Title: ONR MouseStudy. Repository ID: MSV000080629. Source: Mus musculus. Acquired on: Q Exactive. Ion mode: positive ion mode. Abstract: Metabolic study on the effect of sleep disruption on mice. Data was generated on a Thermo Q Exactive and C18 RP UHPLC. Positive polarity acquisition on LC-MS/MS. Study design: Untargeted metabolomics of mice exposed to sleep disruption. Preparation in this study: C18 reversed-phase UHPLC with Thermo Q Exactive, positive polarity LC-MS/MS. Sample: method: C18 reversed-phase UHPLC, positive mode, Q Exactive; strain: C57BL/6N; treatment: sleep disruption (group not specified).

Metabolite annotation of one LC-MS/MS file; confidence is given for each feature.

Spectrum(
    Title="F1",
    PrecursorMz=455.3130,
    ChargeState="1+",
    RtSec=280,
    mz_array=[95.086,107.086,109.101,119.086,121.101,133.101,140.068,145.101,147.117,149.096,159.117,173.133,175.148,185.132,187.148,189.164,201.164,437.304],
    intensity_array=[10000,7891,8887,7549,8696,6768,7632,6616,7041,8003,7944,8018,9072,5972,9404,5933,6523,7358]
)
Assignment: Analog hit: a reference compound | CC1(C(=O)O)CCC2(C)CCC3(C)C(=C2C1)CC(=O)C1C2(C)CCC(=O)C(C)(C)C2CCC13C | [M+H]+ | delta -14.0157 | -CH2. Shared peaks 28, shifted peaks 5. Ion C29H43O4+, neutral C29H42O4. Treat the relationship as a lead only.
Assigned peaks: 437.304 C29H41O3+ | 189.164 C14H21+ | 187.148 C14H19+ | 185.132 C14H17+ | 175.148 C13H19+ | 173.133 C13H17+ | 159.117 C12H15+ | 149.096 C10H13O+ | 147.117 C11H15+ | 145.101 C11H13+ | 133.101 C10H13+ | 119.086 C9H11+ | 109.101 C8H13+ | 107.086 C8H11+ | 95.086 C7H11+

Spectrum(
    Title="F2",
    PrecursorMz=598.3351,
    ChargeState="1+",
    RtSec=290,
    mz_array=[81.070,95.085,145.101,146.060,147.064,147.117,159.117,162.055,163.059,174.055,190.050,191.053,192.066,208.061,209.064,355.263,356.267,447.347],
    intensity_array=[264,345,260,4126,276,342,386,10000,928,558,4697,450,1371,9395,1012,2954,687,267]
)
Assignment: Unassigned.

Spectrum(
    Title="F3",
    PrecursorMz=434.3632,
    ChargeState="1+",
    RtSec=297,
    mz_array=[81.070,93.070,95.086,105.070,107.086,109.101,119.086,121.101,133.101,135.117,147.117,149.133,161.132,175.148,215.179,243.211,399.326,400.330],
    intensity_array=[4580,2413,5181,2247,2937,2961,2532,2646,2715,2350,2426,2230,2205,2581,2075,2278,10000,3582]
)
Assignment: Composition C27H48NO3+; not identified further. (p = 1.00).
Assigned peaks: 399.326 C27H43O2+ | 243.211 C18H27+ | 215.179 C16H23+ | 175.148 C13H19+ | 161.132 C12H17+ | 149.133 C11H17+ | 147.117 C11H15+ | 135.117 C10H15+ | 133.101 C10H13+ | 119.086 C9H11+ | 109.101 C8H13+ | 107.086 C8H11+ | 105.070 C8H9+ | 95.086 C7H11+ | 93.070 C7H9+ | 81.070 C6H9+
Candidates for C27H44O3 [M+NH4]+, with the chance of each: 3-hydroxy-5-cholestenoic acid, CC(CCCC(C)C1CCC2C3CC=C4CC(O)CCC4(C)C3CCC12C)C(=O)O, p=30% | not listed, p=70%

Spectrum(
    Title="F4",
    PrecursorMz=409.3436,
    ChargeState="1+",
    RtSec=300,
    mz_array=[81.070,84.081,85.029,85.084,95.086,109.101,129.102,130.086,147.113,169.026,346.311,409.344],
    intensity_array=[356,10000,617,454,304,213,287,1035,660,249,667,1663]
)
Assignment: C24H45N2O3+; most likely C24H44N2O3 as [M+H]+. No structure assigned. (p = 0.97).
Assigned peaks: 409.344 C24H45N2O3+ (precursor) | 346.311 C23H40NO+ | 147.113 C6H15N2O2+ | 130.086 C6H12NO2+ | 85.029 C4H5O2+ | 84.081 C5H10N+

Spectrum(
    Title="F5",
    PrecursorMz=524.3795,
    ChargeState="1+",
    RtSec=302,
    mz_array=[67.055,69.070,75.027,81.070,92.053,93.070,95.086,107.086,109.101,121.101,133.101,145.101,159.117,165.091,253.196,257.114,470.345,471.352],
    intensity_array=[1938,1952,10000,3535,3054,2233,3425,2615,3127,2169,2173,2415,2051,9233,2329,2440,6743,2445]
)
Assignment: C30H54NO4S+; most likely C30H53NO4S as [M+H]+. No structure assigned. (p = 0.95).
Assigned peaks: 471.352 C27H51O4S+ | 470.345 C30H48NOS+ | 253.196 C19H25+ | 165.091 C10H13O2+ | 159.117 C12H15+ | 145.101 C11H13+ | 133.101 C10H13+ | 109.101 C8H13+ | 107.086 C8H11+ | 95.086 C7H11+ | 93.070 C7H9+ | 92.053 C3H10NS+ | 81.070 C6H9+ | 75.027 C3H7S+ | 69.070 C5H9+ | 67.055 C5H7+
Candidates for C30H53NO4S [M+H]+, with the chance of each: CSCCNC(=O)C(C)CCCC(C)C1CCC2C3C(O)CC4CC(O)CCC4(C)C3CC(O)C12C (in silico), p=22% | not listed, p=78%

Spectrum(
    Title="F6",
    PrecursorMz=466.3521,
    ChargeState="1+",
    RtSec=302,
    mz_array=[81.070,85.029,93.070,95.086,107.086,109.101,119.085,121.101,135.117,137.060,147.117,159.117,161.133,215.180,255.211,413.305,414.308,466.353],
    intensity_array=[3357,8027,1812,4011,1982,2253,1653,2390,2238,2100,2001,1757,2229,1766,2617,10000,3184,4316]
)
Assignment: acylcarnitine; CAR 20:3;O; C27H47NO5; [M+H]+. Only the carbons, unsaturation and extra oxygens of the chain are known.
Assigned peaks: 466.353 C27H48NO5+ (precursor) | 413.305 C27H41O3+ | 255.211 C19H27+ | 215.180 C16H23+ | 161.133 C12H17+ | 159.117 C12H15+ | 147.117 C11H15+ | 137.060 C8H9O2+ | 135.117 C10H15+ | 119.085 C9H11+ | 109.101 C8H13+ | 107.086 C8H11+ | 95.086 C7H11+ | 93.070 C7H9+ | 85.029 C4H5O2+ | 81.070 C6H9+

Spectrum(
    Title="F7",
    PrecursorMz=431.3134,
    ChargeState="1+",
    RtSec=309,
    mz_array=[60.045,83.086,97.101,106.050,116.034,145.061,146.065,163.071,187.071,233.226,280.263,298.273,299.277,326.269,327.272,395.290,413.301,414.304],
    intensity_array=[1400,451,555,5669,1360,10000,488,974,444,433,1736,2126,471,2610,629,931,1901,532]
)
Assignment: C22H43N2O6+; most likely C22H42N2O6 as [M+H]+. No structure assigned. (p = 0.98).
Assigned peaks: 413.301 C22H41N2O5+ | 395.290 C22H39N2O4+ | 326.269 C19H36NO3+ | 298.273 C18H36NO2+ | 280.263 C18H34NO+ | 233.226 C17H29+ | 187.071 C7H11N2O4+ | 163.071 C5H11N2O4+ | 145.061 C5H9N2O3+ | 116.034 C4H6NO3+ | 106.050 C3H8NO3+ | 97.101 C7H13+ | 83.086 C6H11+ | 60.045 C2H6NO+
Candidates for C22H42N2O6 [M+H]+, with the chance of each: N-3-hydroxy-13-methyl-hexadecanoyl glycyl-serine, CC(C)CCCCCCCCCCCC(O)CC(=O)NCC(=O)NC(CO)C(=O)O, p=30% | CCCCCCCCCCCCCCC(O)CC(=O)NCC(=O)NC(CO)C(=O)O (in silico), p=3% | CCCC(C)CCCCCCCCCC(O)CC(=O)NCC(=O)NC(CO)C(=O)O, p=3% | not listed, p=64%
